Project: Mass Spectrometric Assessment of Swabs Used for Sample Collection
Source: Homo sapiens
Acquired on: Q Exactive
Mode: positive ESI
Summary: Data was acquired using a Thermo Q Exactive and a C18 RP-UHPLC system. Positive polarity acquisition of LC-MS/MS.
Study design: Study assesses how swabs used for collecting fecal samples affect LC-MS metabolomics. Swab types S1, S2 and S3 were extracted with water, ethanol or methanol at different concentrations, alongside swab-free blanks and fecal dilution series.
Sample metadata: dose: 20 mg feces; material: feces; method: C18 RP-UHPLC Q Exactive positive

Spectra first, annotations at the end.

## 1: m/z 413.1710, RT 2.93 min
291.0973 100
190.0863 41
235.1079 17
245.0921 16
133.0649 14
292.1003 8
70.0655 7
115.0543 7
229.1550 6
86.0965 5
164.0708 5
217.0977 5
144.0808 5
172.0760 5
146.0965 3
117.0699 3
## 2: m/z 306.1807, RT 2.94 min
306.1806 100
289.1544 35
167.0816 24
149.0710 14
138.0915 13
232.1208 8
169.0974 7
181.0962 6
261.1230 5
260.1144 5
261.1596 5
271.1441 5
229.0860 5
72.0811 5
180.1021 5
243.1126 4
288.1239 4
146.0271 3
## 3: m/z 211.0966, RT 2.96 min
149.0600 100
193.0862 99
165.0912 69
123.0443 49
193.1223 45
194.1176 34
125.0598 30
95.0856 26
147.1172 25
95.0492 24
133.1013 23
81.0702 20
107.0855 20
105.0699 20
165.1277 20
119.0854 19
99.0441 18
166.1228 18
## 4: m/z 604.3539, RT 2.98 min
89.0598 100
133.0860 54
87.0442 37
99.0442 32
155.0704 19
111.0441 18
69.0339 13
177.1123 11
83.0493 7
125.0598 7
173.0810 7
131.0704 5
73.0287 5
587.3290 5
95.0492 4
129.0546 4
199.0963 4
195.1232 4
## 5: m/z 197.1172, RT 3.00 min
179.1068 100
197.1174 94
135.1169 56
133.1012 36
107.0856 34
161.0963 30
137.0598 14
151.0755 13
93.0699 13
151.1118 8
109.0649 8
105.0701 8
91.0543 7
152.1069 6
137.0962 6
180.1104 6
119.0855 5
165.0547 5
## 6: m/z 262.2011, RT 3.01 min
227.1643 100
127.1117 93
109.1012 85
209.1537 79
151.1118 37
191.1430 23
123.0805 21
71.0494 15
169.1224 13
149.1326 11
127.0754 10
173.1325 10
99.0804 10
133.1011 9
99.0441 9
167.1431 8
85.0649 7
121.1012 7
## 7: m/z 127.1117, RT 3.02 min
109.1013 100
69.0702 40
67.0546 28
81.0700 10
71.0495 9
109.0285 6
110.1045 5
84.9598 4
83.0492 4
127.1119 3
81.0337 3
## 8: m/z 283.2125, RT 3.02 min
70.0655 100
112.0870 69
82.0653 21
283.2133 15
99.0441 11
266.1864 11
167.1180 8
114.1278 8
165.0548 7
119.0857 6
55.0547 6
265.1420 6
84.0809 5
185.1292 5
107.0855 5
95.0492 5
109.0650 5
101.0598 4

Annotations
1 (413.1710): C22H25N2O6+; most likely C22H24N2O6 as [M+H]+. No structure assigned. Likely class: Carboxylic acids and derivatives. Estimated probability 0.91.
Annotated peaks: m/z 70.0655 C4H8N+; m/z 86.0965 C5H12N+; m/z 115.0543 C9H7+; m/z 133.0649 C9H9O+; m/z 144.0808 C10H10N+; m/z 164.0708 C9H10NO2+; m/z 172.0760 C11H10NO+; m/z 190.0863 C11H12NO2+; m/z 217.0977 C12H13N2O2+; m/z 235.1079 C12H15N2O3+; m/z 245.0921 C13H13N2O3+; m/z 291.0973 C14H15N2O5+
Candidates for C22H24N2O6 [M+H]+, with the chance of each: O=C(O)CN1C(=O)C(NC(CC(O)c2ccccc2)C(=O)O)CCc2ccccc21 (in silico): 0.21; other: 0.79
2 (306.1807): Best ion formula, uncertain: C16H24N3O3+. Estimated probability 0.86.
Annotated peaks: m/z 72.0811 C4H10N+; m/z 138.0915 C8H12NO+; m/z 149.0710 C8H9N2O+; m/z 167.0816 C8H11N2O2+; m/z 169.0974 C8H13N2O2+; m/z 180.1021 C10H14NO2+; m/z 181.0962 C9H13N2O2+; m/z 232.1208 C13H16N2O2+•; m/z 243.1126 C14H15N2O2+ (loss of C2H9NO); m/z 260.1144 C14H16N2O3+•; m/z 261.1230 C14H17N2O3+ (loss of C2H7N); m/z 261.1596 C15H21N2O2+ (loss of CH3NO); m/z 271.1441 C16H19N2O2+ (loss of H2O + NH3); m/z 289.1544 C16H21N2O3+ (loss of NH3); m/z 306.1806 C16H24N3O3+ (precursor)
3 (211.0966): C11H15O4+; most likely C11H14O4 as [M+H]+. No structure assigned.
Annotated peaks: m/z 81.0702 C6H9+; m/z 95.0492 C6H7O+; m/z 95.0856 C7H11+; m/z 99.0441 C5H7O2+; m/z 105.0699 C8H9+; m/z 107.0855 C8H11+; m/z 119.0854 C9H11+ (loss of C2H4O4); m/z 123.0443 C7H7O2+ (loss of C4H8O2); m/z 125.0598 C7H9O2+ (loss of C4H6O2); m/z 133.1013 C10H13+ (loss of CH2O4); m/z 149.0600 C9H9O2+ (loss of C2H6O2); m/z 165.0912 C10H13O2+ (loss of CH2O2); m/z 193.0862 C11H13O3+ (loss of H2O)
Candidates for C11H14O4 [M+H]+, with the chance of each: O=C(O)CCCCc1cc(O)cc(O)c1: 0.27; 5-34DiHydroxyPhenylValeric acid, O=C(O)CCCCc1ccc(O)c(O)c1: 0.13; other: 0.60
4 (604.3539): C26H54NO14+; most likely C26H50O14 as [M+NH4]+. No structure assigned.
Annotated peaks: m/z 69.0339 C4H5O+; m/z 73.0287 C3H5O2+; m/z 83.0493 C5H7O+; m/z 87.0442 C4H7O2+; m/z 89.0598 C4H9O2+; m/z 99.0442 C5H7O2+; m/z 111.0441 C6H7O2+; m/z 125.0598 C7H9O2+; m/z 131.0704 C6H11O3+; m/z 133.0860 C6H13O3+; m/z 155.0704 C8H11O3+; m/z 173.0810 C8H13O4+; m/z 177.1123 C8H17O4+; m/z 587.3290 C26H51O14+ (loss of NH3)
5 (197.1172): C11H16O3, seen as [M+H]+. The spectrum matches Loliolide, CC1(C)CC(O)CC2(C)OC(=O)C=C12 (MSI level 2).
Annotated peaks: m/z 91.0543 C7H7+; m/z 93.0699 C7H9+; m/z 105.0701 C8H9+ (loss of C3H8O3); m/z 107.0856 C8H11+ (loss of C3H6O3); m/z 109.0649 C7H9O+ (loss of C4H8O2); m/z 119.0855 C9H11+ (loss of C2H6O3); m/z 133.1012 C10H13+ (loss of CH2O2 + H2O); m/z 135.1169 C10H15+ (loss of CH2O3); m/z 137.0598 C8H9O2+ (loss of C3H8O); m/z 137.0962 C9H13O+ (loss of C2H4O2); m/z 151.0755 C9H11O2+ (loss of C2H6O); m/z 151.1118 C10H15O+ (loss of CH2O2); m/z 161.0963 C11H13O+ (loss of 2 H2O); m/z 179.1068 C11H15O2+ (loss of H2O); m/z 197.1174 C11H17O3+ (precursor)
6 (262.2011): C13H28NO4+; most likely C13H24O4 as [M+NH4]+. No structure assigned.
Annotated peaks: m/z 71.0494 C4H7O+; m/z 85.0649 C5H9O+; m/z 99.0441 C5H7O2+; m/z 99.0804 C6H11O+; m/z 109.1012 C8H13+; m/z 121.1012 C9H13+; m/z 123.0805 C8H11O+; m/z 127.0754 C7H11O2+; m/z 127.1117 C8H15O+; m/z 133.1011 C10H13+; m/z 149.1326 C11H17+; m/z 151.1118 C10H15O+; m/z 167.1431 C11H19O+ (loss of C2H9NO3); m/z 169.1224 C10H17O2+ (loss of C3H11NO2); m/z 173.1325 C13H17+ (loss of H11NO4); m/z 191.1430 C13H19O+ (loss of H9NO3); m/z 209.1537 C13H21O2+ (loss of 2 H2O + NH3); m/z 227.1643 C13H23O3+ (loss of H2O + NH3)
Candidates for C13H24O4 [M+NH4]+, with the chance of each: CC(=O)CCC(O)C1(C)CCC(C(C)(C)O)O1: 0.11; other: 0.89
7 (127.1117): Ion formula C8H15O+; adduct and structure open. Estimated probability 1.00. Co-elutes with 6, which gives this ion as a fragment: possibly formed in the source.
Annotated peaks: m/z 67.0546 C5H7+ (loss of C3H8O); m/z 69.0702 C5H9+ (loss of C3H6O); m/z 71.0495 C4H7O+ (loss of C4H8); m/z 81.0700 C6H9+ (loss of C2H6O); m/z 83.0492 C5H7O+ (loss of C3H8); m/z 109.1013 C8H13+ (loss of H2O); m/z 127.1119 C8H15O+ (precursor)
8 (283.2125): Best formula C14H26N4O2 as [M+H]+; not identified further.
Annotated peaks: m/z 55.0547 C4H7+; m/z 70.0655 C4H8N+; m/z 82.0653 C5H8N+; m/z 84.0809 C5H10N+; m/z 95.0492 C6H7O+; m/z 99.0441 C5H7O2+; m/z 101.0598 C5H9O2+; m/z 107.0855 C8H11+; m/z 109.0650 C7H9O+; m/z 112.0870 C5H10N3+; m/z 114.1278 C7H16N+; m/z 119.0857 C9H11+; m/z 167.1180 C9H15N2O+; m/z 185.1292 C9H17N2O2+ (loss of C5H10N2); m/z 266.1864 C14H24N3O2+ (loss of NH3); m/z 283.2133 C14H27N4O2+ (precursor)
